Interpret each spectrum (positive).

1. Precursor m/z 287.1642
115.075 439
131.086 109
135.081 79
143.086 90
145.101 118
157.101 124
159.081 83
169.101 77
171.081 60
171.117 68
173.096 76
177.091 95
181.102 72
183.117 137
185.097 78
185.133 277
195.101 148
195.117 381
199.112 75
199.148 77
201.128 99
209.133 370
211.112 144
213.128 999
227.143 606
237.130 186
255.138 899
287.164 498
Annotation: The ion is C18H23O3+. Confidence 1.00. Eluted at 418 s.
Peak formulas, by exact mass: 115.075 = C6H11O2+ (C12H12O lost); 135.081 = C9H11O+ (C9H12O2 lost); 143.086 = C11H11+ (C7H12O3 lost); 157.101 = C12H13+ (C6H10O3 lost); 159.081 = C11H11O+ (C7H12O2 lost); 169.101 = C13H13+ (C5H10O3 lost); 171.081 = C12H11O+ (C6H12O2 lost); 171.117 = C13H15+ (C5H8O3 lost); 173.096 = C12H13O+ (C6H10O2 lost); 177.091 = C11H13O2+ (C7H10O lost); 181.102 = C14H13+ (C4H10O3 lost); 183.117 = C14H15+ (C4H8O3 lost); 185.097 = C13H13O+ (C5H10O2 lost); 185.133 = C14H17+ (C4H6O3 lost); 195.101 = C11H15O3+ (C7H8 lost); 195.117 = C15H15+ (C3H8O3 lost); 199.112 = C14H15O+ (C4H8O2 lost); 199.148 = C15H19+ (C3H4O3 lost); 201.128 = C14H17O+ (C4H6O2 lost); 209.133 = C16H17+ (C2H6O3 lost); 211.112 = C15H15O+ (C3H8O2 lost); 213.128 = C15H17O+ (C3H6O2 lost); 227.143 = C16H19O+ (C2H4O2 lost); 255.138 = C17H19O2+ (CH4O lost); 287.164 = precursor

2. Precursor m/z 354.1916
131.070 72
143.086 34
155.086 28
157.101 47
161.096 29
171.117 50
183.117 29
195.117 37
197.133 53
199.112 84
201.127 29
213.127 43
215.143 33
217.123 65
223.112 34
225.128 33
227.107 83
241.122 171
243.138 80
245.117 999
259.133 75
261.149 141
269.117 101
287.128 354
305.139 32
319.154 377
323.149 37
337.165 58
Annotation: Ion C18H28NO6+, likely [M+NH4]+ of C18H24O6; structure open. Confidence 1.00. Eluted at 418 s.
Peak formulas, by exact mass: 131.070 = C6H11O3+; 157.101 = C12H13+ (C6H15NO6 lost); 171.117 = C13H15+ (C5H13NO6 lost); 197.133 = C15H17+ (C3H11NO6 lost); 213.127 = C15H17O+ (C3H11NO5 lost); 217.123 = C14H17O2+ (C4H11NO4 lost); 227.107 = C15H15O2+ (C3H13NO4 lost); 241.122 = C16H17O2+ (C2H11NO4 lost); 243.138 = C16H19O2+ (C2H9NO4 lost); 245.117 = C15H17O3+ (C3H11NO3 lost); 259.133 = C16H19O3+ (C2H9NO3 lost); 261.149 = C16H21O3+ (C2H7NO3 lost); 269.117 = C17H17O3+ (CH11NO3 lost); 287.128 = C17H19O4+ (CH9NO2 lost); 319.154 = C18H23O5+ (H2O + NH3 lost); 337.165 = C18H25O6+ (NH3 lost)

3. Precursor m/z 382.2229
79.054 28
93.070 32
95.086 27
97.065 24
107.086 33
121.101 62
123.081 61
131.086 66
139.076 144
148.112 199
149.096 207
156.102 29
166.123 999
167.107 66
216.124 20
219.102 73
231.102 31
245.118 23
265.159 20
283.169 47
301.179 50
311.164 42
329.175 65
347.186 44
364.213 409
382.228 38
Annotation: The ion is C20H32NO6+. Confidence 1.00. Eluted at 419 s.
Peak formulas, by exact mass: 121.101 = C9H13+; 123.081 = C8H11O+; 139.076 = C8H11O2+; 148.112 = C10H14N+; 149.096 = C10H13O+; 166.123 = C10H16NO+; 167.107 = C10H15O2+; 219.102 = C13H15O3+ (C7H17NO3 lost); 283.169 = C19H23O2+ (CH9NO4 lost); 311.164 = C20H23O3+ (H9NO3 lost); 329.175 = C20H25O4+ (2 H2O + NH3 lost); 347.186 = C20H27O5+ (H2O + NH3 lost); 364.213 = C20H30NO5+ (H2O lost)

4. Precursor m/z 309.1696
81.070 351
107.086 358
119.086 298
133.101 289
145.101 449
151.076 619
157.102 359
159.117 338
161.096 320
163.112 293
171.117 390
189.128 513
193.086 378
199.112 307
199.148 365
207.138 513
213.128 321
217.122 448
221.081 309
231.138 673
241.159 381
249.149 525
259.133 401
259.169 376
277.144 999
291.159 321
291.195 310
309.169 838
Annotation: The ion is C17H25O5+. Confidence 0.99. Eluted at 421 s.
Peak formulas, by exact mass: 81.070 = C6H9+; 107.086 = C8H11+; 119.086 = C9H11+ (C8H14O5 lost); 133.101 = C10H13+ (C7H12O5 lost); 151.076 = C9H11O2+ (C8H14O3 lost); 157.102 = C12H13+ (C5H12O5 lost); 159.117 = C12H15+ (C5H10O5 lost); 161.096 = C11H13O+ (C6H12O4 lost); 163.112 = C11H15O+ (C6H10O4 lost); 171.117 = C13H15+ (C4H10O5 lost); 189.128 = C13H17O+ (C4H8O4 lost); 193.086 = C11H13O3+ (C6H12O2 lost); 199.112 = C14H15O+ (C3H10O4 lost); 199.148 = C15H19+ (C2H6O5 lost); 207.138 = C13H19O2+ (C4H6O3 lost); 213.128 = C15H17O+ (C2H8O4 lost); 217.122 = C14H17O2+ (C3H8O3 lost); 221.081 = C12H13O4+ (C5H12O lost); 231.138 = C15H19O2+ (C2H6O3 lost); 249.149 = C15H21O3+ (C2H4O2 lost); 259.133 = C16H19O3+ (CH6O2 lost); 277.144 = C16H21O4+ (CH4O lost); 291.159 = C17H23O4+ (H2O lost); 309.169 = precursor

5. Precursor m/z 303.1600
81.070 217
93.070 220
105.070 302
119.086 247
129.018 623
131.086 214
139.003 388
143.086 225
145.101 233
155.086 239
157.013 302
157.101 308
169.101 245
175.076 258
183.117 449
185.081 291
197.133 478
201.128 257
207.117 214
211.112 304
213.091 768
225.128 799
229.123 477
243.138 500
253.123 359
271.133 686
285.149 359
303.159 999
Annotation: The ion is best explained as C18H23O4+. Eluted at 421 s.
Peak formulas, by exact mass: 81.070 = C6H9+; 93.070 = C7H9+; 105.070 = C8H9+ (C10H14O4 lost); 119.086 = C9H11+ (C9H12O4 lost); 129.018 = C5H5O4+ (C13H18 lost); 143.086 = C11H11+ (C7H12O4 lost); 155.086 = C12H11+ (C6H12O4 lost); 157.101 = C12H13+ (C6H10O4 lost); 169.101 = C13H13+ (C5H10O4 lost); 175.076 = C11H11O2+ (C7H12O2 lost); 183.117 = C14H15+ (C4H8O4 lost); 185.081 = C9H13O4+ (C9H10 lost); 197.133 = C15H17+ (C3H6O4 lost); 201.128 = C14H17O+ (C4H6O3 lost); 207.117 = C16H15+ (C2H8O4 lost); 211.112 = C15H15O+ (C3H8O3 lost); 213.091 = C14H13O2+ (C4H10O2 lost); 225.128 = C16H17O+ (C2H6O3 lost); 229.123 = C15H17O2+ (C3H6O2 lost); 243.138 = C16H19O2+ (C2H4O2 lost); 253.123 = C17H17O2+ (CH6O2 lost); 271.133 = C17H19O3+ (CH4O lost); 285.149 = C18H21O3+ (H2O lost); 303.159 = precursor

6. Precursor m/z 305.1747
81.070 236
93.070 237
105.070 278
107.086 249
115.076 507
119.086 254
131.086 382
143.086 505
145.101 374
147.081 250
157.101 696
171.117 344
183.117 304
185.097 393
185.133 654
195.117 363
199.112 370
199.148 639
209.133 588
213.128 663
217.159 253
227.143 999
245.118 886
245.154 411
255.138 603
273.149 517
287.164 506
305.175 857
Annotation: The ion is C18H25O4+. Confidence 1.00. Eluted at 422 s.
Peak formulas, by exact mass: 81.070 = C6H9+; 93.070 = C7H9+; 105.070 = C8H9+; 107.086 = C8H11+ (C10H14O4 lost); 115.076 = C6H11O2+ (C12H14O2 lost); 119.086 = C9H11+ (C9H14O4 lost); 143.086 = C11H11+ (C7H14O4 lost); 147.081 = C10H11O+ (C8H14O3 lost); 157.101 = C12H13+ (C6H12O4 lost); 171.117 = C13H15+ (C5H10O4 lost); 183.117 = C14H15+ (C4H10O4 lost); 185.097 = C13H13O+ (C5H12O3 lost); 185.133 = C14H17+ (C4H8O4 lost); 195.117 = C15H15+ (C3H10O4 lost); 199.112 = C14H15O+ (C4H10O3 lost); 199.148 = C15H19+ (C3H6O4 lost); 209.133 = C16H17+ (C2H8O4 lost); 213.128 = C15H17O+ (C3H8O3 lost); 217.159 = C15H21O+ (C3H4O3 lost); 227.143 = C16H19O+ (C2H6O3 lost); 245.118 = C15H17O3+ (C3H8O lost); 245.154 = C16H21O2+ (C2H4O2 lost); 255.138 = C17H19O2+ (CH6O2 lost); 273.149 = C17H21O3+ (CH4O lost); 287.164 = C18H23O3+ (H2O lost); 305.175 = precursor

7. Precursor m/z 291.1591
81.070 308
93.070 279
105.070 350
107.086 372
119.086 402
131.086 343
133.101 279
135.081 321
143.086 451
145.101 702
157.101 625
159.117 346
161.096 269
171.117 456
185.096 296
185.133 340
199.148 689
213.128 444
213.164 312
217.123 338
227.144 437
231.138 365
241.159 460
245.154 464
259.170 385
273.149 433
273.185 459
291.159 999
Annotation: The ion is C17H23O4+. Confidence 1.00. Eluted at 422 s.
Peak formulas, by exact mass: 81.070 = C6H9+; 93.070 = C7H9+ (C10H14O4 lost); 105.070 = C8H9+ (C9H14O4 lost); 107.086 = C8H11+ (C9H12O4 lost); 119.086 = C9H11+ (C8H12O4 lost); 133.101 = C10H13+ (C7H10O4 lost); 135.081 = C9H11O+ (C8H12O3 lost); 143.086 = C11H11+ (C6H12O4 lost); 157.101 = C12H13+ (C5H10O4 lost); 159.117 = C12H15+ (C5H8O4 lost); 161.096 = C11H13O+ (C6H10O3 lost); 171.117 = C13H15+ (C4H8O4 lost); 185.096 = C13H13O+ (C4H10O3 lost); 185.133 = C14H17+ (C3H6O4 lost); 199.148 = C15H19+ (C2H4O4 lost); 213.128 = C15H17O+ (C2H6O3 lost); 213.164 = C16H21+ (CH2O4 lost); 217.123 = C14H17O2+ (C3H6O2 lost); 227.144 = C16H19O+ (CH2O2 + H2O lost); 231.138 = C15H19O2+ (C2H4O2 lost); 245.154 = C16H21O2+ (CH2O2 lost); 273.149 = C17H21O3+ (H2O lost); 291.159 = precursor

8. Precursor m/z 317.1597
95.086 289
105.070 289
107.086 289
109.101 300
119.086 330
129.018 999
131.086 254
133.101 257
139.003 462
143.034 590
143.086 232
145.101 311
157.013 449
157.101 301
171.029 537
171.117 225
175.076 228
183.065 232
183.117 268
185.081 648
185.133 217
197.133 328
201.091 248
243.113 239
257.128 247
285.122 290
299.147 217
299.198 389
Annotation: The ion is C15H25O7+. Confidence 0.91. Eluted at 423 s.
Peak formulas, by exact mass: 95.086 = C7H11+; 105.070 = C8H9+; 107.086 = C8H11+; 109.101 = C8H13+; 119.086 = C9H11+ (C6H14O7 lost); 129.018 = C5H5O4+ (C10H20O3 lost); 133.101 = C10H13+ (C5H12O7 lost); 143.034 = C6H7O4+ (C9H18O3 lost); 143.086 = C11H11+ (C4H14O7 lost); 157.013 = C6H5O5+ (C9H20O2 lost); 157.101 = C12H13+ (C3H12O7 lost); 171.029 = C7H7O5+ (C8H18O2 lost); 171.117 = C13H15+ (C2H10O7 lost); 183.065 = C9H11O4+ (C6H14O3 lost); 183.117 = C14H15+ (CH10O7 lost); 185.081 = C9H13O4+ (C6H12O3 lost); 185.133 = C14H17+ (CH8O7 lost); 201.091 = C13H13O2+ (C2H12O5 lost)

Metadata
Source given for the study: environmental samples
Mass spectrometer: Q Exactive
Preparation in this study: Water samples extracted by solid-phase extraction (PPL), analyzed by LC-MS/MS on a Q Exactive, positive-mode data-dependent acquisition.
Extract: solid-phase extraction (PPL)
Setting: coral reef, Moorea
Material: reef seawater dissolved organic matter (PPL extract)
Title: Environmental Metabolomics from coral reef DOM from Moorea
